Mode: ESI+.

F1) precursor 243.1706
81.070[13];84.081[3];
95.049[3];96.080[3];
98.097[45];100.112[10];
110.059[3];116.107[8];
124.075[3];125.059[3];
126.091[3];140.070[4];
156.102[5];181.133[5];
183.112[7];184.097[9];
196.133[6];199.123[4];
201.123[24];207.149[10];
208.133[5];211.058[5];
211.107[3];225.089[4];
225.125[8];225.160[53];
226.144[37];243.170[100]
Composition C12H23N2O3+; not identified further. (p = 0.95). tR 1.2 min.
Fragment ions: 81.070: C6H9+ loss of C6H14N2O3 | 84.081: C5H10N+ loss of C7H13NO3 | 95.049: C6H7O+ loss of C6H16N2O2 | 96.080: C6H10N+ loss of C6H13NO3 | 98.097: C6H12N+ loss of C6H11NO3 | 100.112: C6H14N+ loss of C6H9NO3 | 110.059: C6H8NO+ loss of C6H15NO2 | 116.107: C6H14NO+ loss of C6H9NO2 | 124.075: C7H10NO+ loss of C5H13NO2 | 125.059: C7H9O2+ loss of C5H14N2O | 126.091: C7H12NO+ loss of C5H11NO2 | 140.070: C7H10NO2+ loss of C5H13NO | 156.102: C8H14NO2+ loss of C4H9NO | 181.133: C10H17N2O+ loss of C2H6O2 | 184.097: C9H14NO3+ loss of C3H9N | 196.133: C11H18NO2+ loss of CH5NO | 201.123: C9H17N2O3+ loss of C3H6 | 207.149: C12H19N2O+ loss of 2 H2O | 208.133: C12H18NO2+ loss of H2O + NH3 | 225.160: C12H21N2O2+ loss of H2O | 226.144: C12H20NO3+ loss of NH3 | 243.170: precursor

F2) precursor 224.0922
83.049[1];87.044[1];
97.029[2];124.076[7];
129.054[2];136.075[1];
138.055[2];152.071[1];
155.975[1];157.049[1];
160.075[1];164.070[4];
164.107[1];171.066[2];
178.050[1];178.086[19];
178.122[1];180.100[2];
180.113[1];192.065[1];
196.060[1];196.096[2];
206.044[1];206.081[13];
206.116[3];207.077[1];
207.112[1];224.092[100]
Ion C11H14NO4+, likely [M+H]+ of C11H13NO4; structure open. (p = 0.73). tR 0.9 min.
Fragment ions: 83.049: C5H7O+ loss of C6H7NO3 | 87.044: C4H7O2+ loss of C7H7NO2 | 97.029: C5H5O2+ loss of C6H9NO2 | 124.076: C7H10NO+ loss of C4H4O3 | 129.054: C6H9O3+ loss of C5H5NO | 136.075: C8H10NO+ loss of C3H4O3 | 138.055: C7H8NO2+ loss of C4H6O2 | 152.071: C8H10NO2+ loss of C3H4O2 | 157.049: C7H9O4+ loss of C4H5N | 160.075: C10H10NO+ loss of CH2O2 + H2O | 164.070: C9H10NO2+ loss of C2H4O2 | 171.066: C8H11O4+ loss of C3H3N | 178.050: C9H8NO3+ loss of C2H6O | 178.086: C10H12NO2+ loss of CH2O2 | 192.065: C10H10NO3+ loss of CH4O | 196.060: C9H10NO4+ loss of C2H4 | 206.081: C11H12NO3+ loss of H2O | 224.092: precursor

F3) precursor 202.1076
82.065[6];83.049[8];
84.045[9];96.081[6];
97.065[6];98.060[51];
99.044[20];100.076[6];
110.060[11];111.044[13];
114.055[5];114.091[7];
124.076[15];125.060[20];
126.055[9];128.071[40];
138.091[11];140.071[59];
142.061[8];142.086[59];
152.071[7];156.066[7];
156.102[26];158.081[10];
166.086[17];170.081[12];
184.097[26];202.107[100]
Composition C9H16NO4+; not identified further. (p = 1.00). tR 0.9 min.
Fragment ions: 82.065: C5H8N+ loss of C4H8O4 | 83.049: C5H7O+ loss of C4H9NO3 | 84.045: C4H6NO+ loss of C5H10O3 | 96.081: C6H10N+ loss of C3H6O4 | 97.065: C6H9O+ loss of C3H7NO3 | 98.060: C5H8NO+ loss of C4H8O3 | 99.044: C5H7O2+ loss of C4H9NO2 | 100.076: C5H10NO+ loss of C4H6O3 | 110.060: C6H8NO+ loss of C3H8O3 | 111.044: C6H7O2+ loss of C3H9NO2 | 114.055: C5H8NO2+ loss of C4H8O2 | 114.091: C6H12NO+ loss of C3H4O3 | 124.076: C7H10NO+ loss of C2H6O3 | 125.060: C7H9O2+ loss of C2H7NO2 | 126.055: C6H8NO2+ loss of C3H8O2 | 128.071: C6H10NO2+ loss of C3H6O2 | 138.091: C8H12NO+ loss of CH2O2 + H2O | 140.071: C7H10NO2+ loss of C2H6O2 | 142.086: C7H12NO2+ loss of C2H4O2 | 152.071: C8H10NO2+ loss of CH6O2 | 156.066: C7H10NO3+ loss of C2H6O | 156.102: C8H14NO2+ loss of CH2O2 | 158.081: C7H12NO3+ loss of C2H4O | 166.086: C9H12NO2+ loss of 2 H2O | 170.081: C8H12NO3+ loss of CH4O | 184.097: C9H14NO3+ loss of H2O | 202.107: precursor

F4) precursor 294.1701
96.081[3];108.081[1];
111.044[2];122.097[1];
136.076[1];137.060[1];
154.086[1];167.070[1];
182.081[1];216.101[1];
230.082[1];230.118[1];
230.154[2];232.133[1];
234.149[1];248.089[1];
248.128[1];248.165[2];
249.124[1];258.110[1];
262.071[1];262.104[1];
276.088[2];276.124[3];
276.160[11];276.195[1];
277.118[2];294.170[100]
Composition C16H24NO4+; not identified further. (p = 0.98). tR 2.8 min.
Fragment ions: 96.081: C6H10N+ loss of C10H14O4 | 108.081: C7H10N+ loss of C9H14O4 | 111.044: C6H7O2+ loss of C10H17NO2 | 122.097: C8H12N+ loss of C8H12O4 | 136.076: C8H10NO+ loss of C8H14O3 | 137.060: C8H9O2+ loss of C8H15NO2 | 154.086: C8H12NO2+ loss of C8H12O2 | 167.070: C9H11O3+ loss of C7H13NO | 182.081: C9H12NO3+ loss of C7H12O | 216.101: C13H14NO2+ loss of C3H10O2 | 230.118: C14H16NO2+ loss of C2H8O2 | 230.154: C15H20NO+ loss of CH2O2 + H2O | 232.133: C14H18NO2+ loss of C2H6O2 | 234.149: C14H20NO2+ loss of C2H4O2 | 248.128: C14H18NO3+ loss of C2H6O | 248.165: C15H22NO2+ loss of CH2O2 | 276.160: C16H22NO3+ loss of H2O | 294.170: precursor

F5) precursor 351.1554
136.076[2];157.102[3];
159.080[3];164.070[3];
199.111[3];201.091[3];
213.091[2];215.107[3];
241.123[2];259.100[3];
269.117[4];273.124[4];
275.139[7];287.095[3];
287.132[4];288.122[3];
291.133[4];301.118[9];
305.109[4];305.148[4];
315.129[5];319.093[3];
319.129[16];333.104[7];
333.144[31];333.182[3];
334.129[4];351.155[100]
Best ion formula, uncertain: C17H23N2O6+. (p = 0.85). tR 3.4 min.
Fragment ions: 136.076: C8H10NO+ | 157.102: C12H13+ loss of C5H10N2O6 | 159.080: C11H11O+ loss of C6H12N2O5 | 164.070: C9H10NO2+ loss of C8H13NO4 | 199.111: C14H15O+ loss of C3H8N2O5 | 201.091: C13H13O2+ loss of C4H10N2O4 | 213.091: C14H13O2+ loss of C3H10N2O4 | 215.107: C14H15O2+ loss of C3H8N2O4 | 241.123: C16H17O2+ loss of CH6N2O4 | 273.124: C15H17N2O3+ loss of C2H6O3 | 275.139: C15H19N2O3+ loss of C2H4O3 | 291.133: C15H19N2O4+ loss of C2H4O2 | 301.118: C16H17N2O4+ loss of CH6O2 | 319.129: C16H19N2O5+ loss of CH4O | 333.144: C17H21N2O5+ loss of H2O | 334.129: C17H20NO6+ loss of NH3 | 351.155: precursor

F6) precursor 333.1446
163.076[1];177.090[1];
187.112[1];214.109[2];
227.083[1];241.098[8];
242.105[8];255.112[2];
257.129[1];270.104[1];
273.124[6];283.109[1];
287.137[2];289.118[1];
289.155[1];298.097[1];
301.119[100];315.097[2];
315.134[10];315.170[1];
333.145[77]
Composition C17H21N2O5+; not identified further. (p = 1.00). tR 3.0 min.
Fragment ions: 241.098: C14H13N2O2+ loss of C3H8O3 | 273.124: C15H17N2O3+ loss of C2H4O2 | 301.119: C16H17N2O4+ loss of CH4O | 315.134: C17H19N2O4+ loss of H2O | 333.145: precursor

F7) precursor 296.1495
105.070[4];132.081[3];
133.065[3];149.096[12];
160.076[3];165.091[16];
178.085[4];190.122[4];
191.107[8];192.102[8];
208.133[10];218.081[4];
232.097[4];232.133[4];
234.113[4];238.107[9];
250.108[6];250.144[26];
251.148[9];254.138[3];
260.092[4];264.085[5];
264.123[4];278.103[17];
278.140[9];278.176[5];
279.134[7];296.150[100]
Ion C15H22NO5+, likely [M+H]+ of C15H21NO5; structure open. (p = 0.91). tR 3.2 min.
Fragment ions: 105.070: C8H9+ loss of C7H13NO5 | 132.081: C9H10N+ loss of C6H12O5 | 133.065: C9H9O+ loss of C6H13NO4 | 149.096: C10H13O+ loss of C5H9NO4 | 160.076: C10H10NO+ loss of C5H12O4 | 165.091: C10H13O2+ loss of C5H9NO3 | 178.085: C10H12NO2+ loss of C5H10O3 | 190.122: C12H16NO+ loss of C3H6O4 | 191.107: C12H15O2+ loss of C3H7NO3 | 192.102: C11H14NO2+ loss of C4H8O3 | 208.133: C12H18NO2+ loss of C3H4O3 | 218.081: C12H12NO3+ loss of C3H10O2 | 232.097: C13H14NO3+ loss of C2H8O2 | 232.133: C14H18NO2+ loss of CH2O2 + H2O | 234.113: C13H16NO3+ loss of C2H6O2 | 238.107: C12H16NO4+ loss of C3H6O | 250.108: C13H16NO4+ loss of C2H6O | 250.144: C14H20NO3+ loss of CH2O2 | 254.138: C13H20NO4+ loss of C2H2O | 264.123: C14H18NO4+ loss of CH4O | 278.140: C15H20NO4+ loss of H2O | 296.150: precursor

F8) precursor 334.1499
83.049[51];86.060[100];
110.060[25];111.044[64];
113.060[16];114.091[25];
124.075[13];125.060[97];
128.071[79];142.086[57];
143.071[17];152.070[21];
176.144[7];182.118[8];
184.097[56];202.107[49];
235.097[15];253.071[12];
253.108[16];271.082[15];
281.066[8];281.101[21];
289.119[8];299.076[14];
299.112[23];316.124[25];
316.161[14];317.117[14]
Composition C14H24NO8+; not identified further. (p = 0.91). tR 2.7 min.
Fragment ions: 83.049: C5H7O+ | 111.044: C6H7O2+ | 113.060: C6H9O2+ | 125.060: C7H9O2+ | 143.071: C7H11O3+ loss of C7H13NO5 | 152.070: C8H10NO2+ loss of C6H14O6 | 176.144: C12H18N+ loss of C2H6O8 | 182.118: C10H16NO2+ loss of C4H8O6 | 184.097: C9H14NO3+ loss of C5H10O5 | 202.107: C9H16NO4+ loss of C5H8O4 | 235.097: C13H15O4+ loss of CH9NO4 | 253.071: C12H13O6+ loss of C2H11NO2 | 253.108: C13H17O5+ loss of CH7NO3 | 271.082: C12H15O7+ loss of C2H9NO | 281.101: C14H17O6+ loss of 2 H2O + NH3 | 299.112: C14H19O7+ loss of H2O + NH3

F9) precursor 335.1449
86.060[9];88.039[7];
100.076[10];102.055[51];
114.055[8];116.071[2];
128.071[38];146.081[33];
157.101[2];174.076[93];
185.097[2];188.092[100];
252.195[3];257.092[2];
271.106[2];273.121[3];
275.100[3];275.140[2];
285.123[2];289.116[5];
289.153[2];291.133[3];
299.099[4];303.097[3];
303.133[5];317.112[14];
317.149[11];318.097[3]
Ion C13H23N2O8+, likely [M+H]+ of C13H22N2O8; structure open. Class: Carboxylic acids and derivatives. (p = 0.97). tR 2.8 min.
Fragment ions: 86.060: C4H8NO+ | 88.039: C3H6NO2+ | 100.076: C5H10NO+ | 102.055: C4H8NO2+ | 114.055: C5H8NO2+ | 128.071: C6H10NO2+ | 146.081: C6H12NO3+ loss of C7H11NO5 | 174.076: C7H12NO4+ loss of C6H11NO4 | 188.092: C8H14NO4+ loss of C5H9NO4
Structure candidates for C13H22N2O8 [M+H]+, most likely first: COC(=O)CN(CCN(CC(=O)OC)CC(=O)OC)CC(=O)O: 0.31 | not listed: 0.69

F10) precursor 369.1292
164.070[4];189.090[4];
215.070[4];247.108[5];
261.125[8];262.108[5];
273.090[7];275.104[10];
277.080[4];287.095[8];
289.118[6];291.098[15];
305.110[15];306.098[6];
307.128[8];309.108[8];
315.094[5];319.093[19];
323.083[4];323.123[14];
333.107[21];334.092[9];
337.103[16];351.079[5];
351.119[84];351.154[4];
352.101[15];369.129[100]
Ion C16H21N2O8+, likely [M+H]+ of C16H20N2O8; structure open. (p = 0.83). tR 1.9 min.
Fragment ions: 164.070: C9H10NO2+ | 215.070: C13H11O3+ loss of C3H10N2O5 | 247.108: C13H15N2O3+ loss of C3H6O5 | 262.108: C14H16NO4+ loss of C2H5NO4 | 275.104: C14H15N2O4+ loss of C2H6O4 | 289.118: C15H17N2O4+ loss of CH4O4 | 291.098: C14H15N2O5+ loss of C2H6O3 | 305.110: C12H19NO8+• | 306.098: C15H16NO6+ loss of CH5NO2 | 307.128: C15H19N2O5+ loss of CH2O3 | 309.108: C14H17N2O6+ loss of C2H4O2 | 319.093: C15H15N2O6+ loss of CH6O2 | 334.092: C16H16NO7+ loss of H2O + NH3 | 337.103: C15H17N2O7+ loss of CH4O | 351.119: C16H19N2O7+ loss of H2O | 369.129: precursor

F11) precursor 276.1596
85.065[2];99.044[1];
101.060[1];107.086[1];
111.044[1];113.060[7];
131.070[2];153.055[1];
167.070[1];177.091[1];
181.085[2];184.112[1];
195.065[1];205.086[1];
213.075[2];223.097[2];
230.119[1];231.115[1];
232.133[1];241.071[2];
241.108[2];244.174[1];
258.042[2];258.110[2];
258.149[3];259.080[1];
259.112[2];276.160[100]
Composition C16H22NO3+; not identified further. (p = 1.00). tR 2.7 min.
Fragment ions: 85.065: C5H9O+ loss of C11H13NO2 | 99.044: C5H7O2+ loss of C11H15NO | 101.060: C5H9O2+ loss of C11H13NO | 107.086: C8H11+ loss of C8H11NO3 | 111.044: C6H7O2+ loss of C10H15NO | 113.060: C6H9O2+ loss of C10H13NO | 131.070: C6H11O3+ loss of C10H11N | 153.055: C8H9O3+ loss of C8H13N | 167.070: C9H11O3+ loss of C7H11N | 177.091: C11H13O2+ loss of C5H9NO | 181.085: C10H13O3+ loss of C6H9N | 184.112: C13H14N+ loss of C3H8O3 | 205.086: C12H13O3+ loss of C4H9N | 230.119: C14H16NO2+ loss of C2H6O | 232.133: C14H18NO2+ loss of C2H4O | 258.149: C16H20NO2+ loss of H2O | 276.160: precursor

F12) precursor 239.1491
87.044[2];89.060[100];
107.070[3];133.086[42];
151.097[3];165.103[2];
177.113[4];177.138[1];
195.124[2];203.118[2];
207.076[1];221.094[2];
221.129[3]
Composition C10H23O6+; not identified further. Class: Organooxygen compounds. May be an in-source fragment. (p = 1.00). tR 2.4 min.
Fragment ions: 89.060: C4H9O2+ loss of C6H14O4 | 133.086: C6H13O3+ loss of C4H10O3

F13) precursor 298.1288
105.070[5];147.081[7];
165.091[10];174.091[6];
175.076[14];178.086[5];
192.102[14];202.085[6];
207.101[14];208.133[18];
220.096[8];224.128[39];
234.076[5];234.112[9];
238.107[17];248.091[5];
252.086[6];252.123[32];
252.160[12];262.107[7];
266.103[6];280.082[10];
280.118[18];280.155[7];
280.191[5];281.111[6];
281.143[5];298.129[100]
Ion C14H20NO6+, likely [M+H]+ of C14H19NO6; structure open. (p = 0.87). tR 3.0 min.
Fragment ions: 105.070: C8H9+ loss of C6H11NO6 | 147.081: C10H11O+ loss of C4H9NO5 | 165.091: C10H13O2+ loss of C4H7NO4 | 174.091: C11H12NO+ loss of C3H8O5 | 175.076: C11H11O2+ loss of C3H9NO4 | 178.086: C10H12NO2+ loss of C4H8O4 | 192.102: C11H14NO2+ loss of C3H6O4 | 202.085: C12H12NO2+ loss of C2H8O4 | 207.101: C12H15O3+ loss of C2H5NO3 | 208.133: C12H18NO2+ loss of C2H2O4 | 220.096: C12H14NO3+ loss of C2H6O3 | 224.128: C12H18NO3+ loss of C2H2O3 | 234.076: C12H12NO4+ loss of C2H8O2 | 234.112: C13H16NO3+ loss of CH2O2 + H2O | 238.107: C12H16NO4+ loss of C2H4O2 | 252.086: C12H14NO5+ loss of C2H6O | 252.123: C13H18NO4+ loss of CH2O2 | 262.107: C14H16NO4+ loss of 2 H2O | 266.103: C13H16NO5+ loss of CH4O | 280.118: C14H18NO5+ loss of H2O | 298.129: precursor

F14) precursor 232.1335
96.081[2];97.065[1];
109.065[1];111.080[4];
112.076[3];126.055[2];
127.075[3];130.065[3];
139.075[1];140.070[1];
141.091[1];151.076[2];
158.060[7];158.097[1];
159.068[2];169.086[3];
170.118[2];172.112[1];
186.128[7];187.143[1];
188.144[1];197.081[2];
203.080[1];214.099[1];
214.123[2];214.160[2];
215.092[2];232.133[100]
Composition C14H18NO2+; not identified further. (p = 0.97). tR 2.8 min.
Fragment ions: 96.081: C6H10N+ loss of C8H8O2 | 97.065: C6H9O+ loss of C8H9NO | 109.065: C7H9O+ loss of C7H9NO | 111.080: C7H11O+ loss of C7H7NO | 112.076: C6H10NO+ loss of C8H8O | 126.055: C6H8NO2+ loss of C8H10 | 127.075: C7H11O2+ loss of C7H7N | 130.065: C9H8N+ loss of C5H10O2 | 139.075: C8H11O2+ loss of C6H7N | 140.070: C7H10NO2+ loss of C7H8 | 141.091: C8H13O2+ loss of C6H5N | 151.076: C9H11O2+ loss of C5H7N | 158.060: C10H8NO+ loss of C4H10O | 158.097: C11H12N+ loss of C3H6O2 | 159.068: C10H9NO+• | 172.112: C12H14N+ loss of C2H4O2 | 186.128: C13H16N+ loss of CH2O2 | 188.144: C13H18N+ loss of CO2 | 214.099: C14H14O2+• | 214.123: C14H16NO+ loss of H2O | 232.133: precursor

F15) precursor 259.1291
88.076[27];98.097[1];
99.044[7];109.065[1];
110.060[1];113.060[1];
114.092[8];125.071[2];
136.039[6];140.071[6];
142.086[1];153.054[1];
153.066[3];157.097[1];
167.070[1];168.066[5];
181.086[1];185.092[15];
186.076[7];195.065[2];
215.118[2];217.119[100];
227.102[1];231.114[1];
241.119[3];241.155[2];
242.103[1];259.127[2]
Ion C11H19N2O5+, likely [M+H]+ of C11H18N2O5; structure open. (p = 0.91). tR 2.8 min.
Fragment ions: 88.076: C4H10NO+ loss of C7H9NO4 | 99.044: C5H7O2+ loss of C6H12N2O3 | 114.092: C6H12NO+ loss of C5H7NO4 | 136.039: C7H6NO2+ loss of C4H13NO3 | 140.071: C7H10NO2+ loss of C4H9NO3 | 168.066: C8H10NO3+ loss of C3H9NO2 | 185.092: C8H13N2O3+ loss of C3H6O2 | 186.076: C8H12NO4+ loss of C3H7NO | 217.119: C9H17N2O4+ loss of C2H2O | 259.127: precursor

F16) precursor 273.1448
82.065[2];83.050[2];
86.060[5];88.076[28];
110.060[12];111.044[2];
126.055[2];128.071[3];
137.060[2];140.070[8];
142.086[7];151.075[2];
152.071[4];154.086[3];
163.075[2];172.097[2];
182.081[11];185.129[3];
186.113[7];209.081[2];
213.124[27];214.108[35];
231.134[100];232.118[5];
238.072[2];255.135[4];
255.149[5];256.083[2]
Composition C12H21N2O5+; not identified further. (p = 0.99). tR 1.4 min.
Fragment ions: 86.060: C4H8NO+ loss of C8H13NO4 | 88.076: C4H10NO+ loss of C8H11NO4 | 110.060: C6H8NO+ loss of C6H13NO4 | 140.070: C7H10NO2+ loss of C5H11NO3 | 142.086: C7H12NO2+ loss of C5H9NO3 | 182.081: C9H12NO3+ loss of C3H9NO2 | 186.113: C9H16NO3+ loss of C3H5NO2 | 213.124: C10H17N2O3+ loss of C2H4O2 | 214.108: C10H16NO4+ loss of C2H5NO | 231.134: C10H19N2O4+ loss of C2H2O | 232.118: C10H18NO5+ loss of C2H3N | 255.135: C12H19N2O4+ loss of H2O

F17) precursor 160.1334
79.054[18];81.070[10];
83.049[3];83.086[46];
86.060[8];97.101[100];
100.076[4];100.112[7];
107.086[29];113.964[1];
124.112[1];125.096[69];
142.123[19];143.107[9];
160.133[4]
Composition C8H18NO2+; not identified further. (p = 1.00). tR 3.2 min.
Fragment ions: 79.054: C6H7+ loss of C2H11NO2 | 81.070: C6H9+ loss of C2H9NO2 | 83.086: C6H11+ loss of C2H7NO2 | 86.060: C4H8NO+ loss of C4H10O | 97.101: C7H13+ loss of CH5NO2 | 100.076: C5H10NO+ loss of C3H8O | 100.112: C6H14N+ loss of C2H4O2 | 107.086: C8H11+ loss of 2 H2O + NH3 | 125.096: C8H13O+ loss of H2O + NH3 | 142.123: C8H16NO+ loss of H2O | 143.107: C8H15O2+ loss of NH3 | 160.133: precursor

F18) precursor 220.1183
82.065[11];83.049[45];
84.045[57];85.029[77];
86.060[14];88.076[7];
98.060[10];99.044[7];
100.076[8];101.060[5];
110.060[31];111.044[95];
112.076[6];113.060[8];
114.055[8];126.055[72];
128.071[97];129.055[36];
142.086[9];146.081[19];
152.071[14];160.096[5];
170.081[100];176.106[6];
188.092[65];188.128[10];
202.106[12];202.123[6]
Ion C9H18NO5+, likely [M+H]+ of C9H17NO5; structure open. (p = 0.99). tR 1.1 min.
Fragment ions: 82.065: C5H8N+ loss of C4H10O5 | 83.049: C5H7O+ loss of C4H11NO4 | 84.045: C4H6NO+ loss of C5H12O4 | 85.029: C4H5O2+ loss of C5H13NO3 | 86.060: C4H8NO+ loss of C5H10O4 | 88.076: C4H10NO+ loss of C5H8O4 | 98.060: C5H8NO+ loss of C4H10O4 | 99.044: C5H7O2+ loss of C4H11NO3 | 100.076: C5H10NO+ loss of C4H8O4 | 101.060: C5H9O2+ loss of C4H9NO3 | 110.060: C6H8NO+ loss of C3H10O4 | 111.044: C6H7O2+ loss of C3H11NO3 | 112.076: C6H10NO+ loss of C3H8O4 | 113.060: C6H9O2+ loss of C3H9NO3 | 114.055: C5H8NO2+ loss of C4H10O3 | 126.055: C6H8NO2+ loss of C3H10O3 | 128.071: C6H10NO2+ loss of C3H8O3 | 129.055: C6H9O3+ loss of C3H9NO2 | 142.086: C7H12NO2+ loss of C2H6O3 | 146.081: C6H12NO3+ loss of C3H6O2 | 152.071: C8H10NO2+ loss of CH8O3 | 160.096: C7H14NO3+ loss of C2H4O2 | 170.081: C8H12NO3+ loss of CH6O2 | 188.092: C8H14NO4+ loss of CH4O

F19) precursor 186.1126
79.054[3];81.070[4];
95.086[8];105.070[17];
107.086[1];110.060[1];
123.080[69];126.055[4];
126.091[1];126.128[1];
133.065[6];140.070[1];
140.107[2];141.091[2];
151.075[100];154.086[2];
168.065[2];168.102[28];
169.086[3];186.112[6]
Composition C9H16NO3+; not identified further. (p = 1.00). tR 2.7 min.
Fragment ions: 95.086: C7H11+ loss of C2H5NO3 | 105.070: C8H9+ loss of CH7NO3 | 133.065: C9H9O+ loss of 2 H2O + NH3 | 151.075: C9H11O2+ loss of H2O + NH3 | 168.102: C9H14NO2+ loss of H2O | 186.112: precursor

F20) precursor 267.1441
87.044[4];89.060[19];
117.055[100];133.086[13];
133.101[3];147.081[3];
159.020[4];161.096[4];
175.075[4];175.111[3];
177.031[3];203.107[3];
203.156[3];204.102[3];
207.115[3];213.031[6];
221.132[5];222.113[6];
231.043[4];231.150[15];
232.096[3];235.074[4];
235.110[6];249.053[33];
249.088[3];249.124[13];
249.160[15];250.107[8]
Ion C11H23O7+, likely [M+H]+ of C11H22O7; structure open. Class: Carboxylic acids and derivatives. (p = 0.96). tR 3.4 min.
Fragment ions: 89.060: C4H9O2+ loss of C7H14O5 | 117.055: C5H9O3+ loss of C6H14O4 | 133.086: C6H13O3+ loss of C5H10O4

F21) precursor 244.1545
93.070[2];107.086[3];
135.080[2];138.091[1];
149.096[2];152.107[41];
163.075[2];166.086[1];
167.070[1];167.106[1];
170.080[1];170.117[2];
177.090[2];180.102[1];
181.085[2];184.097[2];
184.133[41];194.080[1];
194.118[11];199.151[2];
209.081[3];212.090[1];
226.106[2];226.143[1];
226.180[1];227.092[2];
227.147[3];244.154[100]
Composition C12H22NO4+; not identified further. (p = 1.00). tR 3.0 min.
Fragment ions: 93.070: C7H9+ loss of C5H13NO4 | 107.086: C8H11+ loss of C4H11NO4 | 135.080: C9H11O+ loss of C3H11NO3 | 149.096: C10H13O+ loss of C2H9NO3 | 152.107: C9H14NO+ loss of C3H8O3 | 177.090: C11H13O2+ loss of CH9NO2 | 184.097: C9H14NO3+ loss of C3H8O | 184.133: C10H18NO2+ loss of C2H4O2 | 194.118: C11H16NO2+ loss of CH6O2 | 244.154: precursor

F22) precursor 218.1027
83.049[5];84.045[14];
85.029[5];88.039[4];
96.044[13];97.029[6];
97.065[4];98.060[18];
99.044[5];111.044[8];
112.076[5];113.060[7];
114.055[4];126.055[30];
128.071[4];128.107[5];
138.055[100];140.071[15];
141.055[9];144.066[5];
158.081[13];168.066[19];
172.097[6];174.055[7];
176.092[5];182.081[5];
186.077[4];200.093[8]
Composition C9H16NO5+; not identified further. Class: Organooxygen compounds. (p = 1.00). tR 0.9 min.
Fragment ions: 83.049: C5H7O+ loss of C4H9NO4 | 84.045: C4H6NO+ loss of C5H10O4 | 85.029: C4H5O2+ loss of C5H11NO3 | 96.044: C5H6NO+ loss of C4H10O4 | 97.029: C5H5O2+ loss of C4H11NO3 | 98.060: C5H8NO+ loss of C4H8O4 | 99.044: C5H7O2+ loss of C4H9NO3 | 111.044: C6H7O2+ loss of C3H9NO3 | 112.076: C6H10NO+ loss of C3H6O4 | 113.060: C6H9O2+ loss of C3H7NO3 | 114.055: C5H8NO2+ loss of C4H8O3 | 126.055: C6H8NO2+ loss of C3H8O3 | 128.071: C6H10NO2+ loss of C3H6O3 | 128.107: C7H14NO+ loss of C2H2O4 | 138.055: C7H8NO2+ loss of C2H8O3 | 140.071: C7H10NO2+ loss of C2H6O3 | 141.055: C7H9O3+ loss of C2H7NO2 | 144.066: C6H10NO3+ loss of C3H6O2 | 158.081: C7H12NO3+ loss of C2H4O2 | 168.066: C8H10NO3+ loss of CH6O2 | 172.097: C8H14NO3+ loss of CH2O2 | 176.092: C7H14NO4+ loss of C2H2O | 182.081: C9H12NO3+ loss of 2 H2O | 186.077: C8H12NO4+ loss of CH4O | 200.093: C9H14NO4+ loss of H2O

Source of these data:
Source given for the study: environmental samples
Mass spectrometer: Q Exactive
Sample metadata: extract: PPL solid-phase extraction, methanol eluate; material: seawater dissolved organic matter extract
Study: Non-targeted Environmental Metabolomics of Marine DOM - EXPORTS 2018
